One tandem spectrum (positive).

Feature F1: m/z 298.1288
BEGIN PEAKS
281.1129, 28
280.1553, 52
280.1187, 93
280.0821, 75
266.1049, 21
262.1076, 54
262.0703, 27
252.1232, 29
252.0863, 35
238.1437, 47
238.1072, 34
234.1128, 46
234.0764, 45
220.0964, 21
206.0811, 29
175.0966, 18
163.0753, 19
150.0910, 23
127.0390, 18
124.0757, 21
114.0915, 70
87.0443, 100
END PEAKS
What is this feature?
The ion is C14H20NO6+. Estimated probability 0.96. Retention time: 2.7 min.
Peaks:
  87.0443 C4H7O2+
  114.0915 C6H12NO+
  124.0757 C7H10NO+
  127.0390 C6H7O3+
  150.0910 C9H12NO+
  163.0753 C10H11O2+
  175.0966 C8H15O4+
  206.0811 C11H12NO3+ (loss of C3H8O3)
  220.0964 C12H14NO3+ (loss of C2H6O3)
  234.0764 C12H12NO4+ (loss of C2H8O2)
  234.1128 C13H16NO3+ (loss of CH2O2 + H2O)
  238.1072 C12H16NO4+ (loss of C2H4O2)
  252.0863 C12H14NO5+ (loss of C2H6O)
  252.1232 C13H18NO4+ (loss of CH2O2)
  262.1076 C14H16NO4+ (loss of 2 H2O)
  280.1187 C14H18NO5+ (loss of H2O)

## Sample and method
Source given for the study: environmental samples
Instrument: Q Exactive
Material: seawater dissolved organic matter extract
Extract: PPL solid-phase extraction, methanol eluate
Time: initial
Setting: dark incubation experiment
Data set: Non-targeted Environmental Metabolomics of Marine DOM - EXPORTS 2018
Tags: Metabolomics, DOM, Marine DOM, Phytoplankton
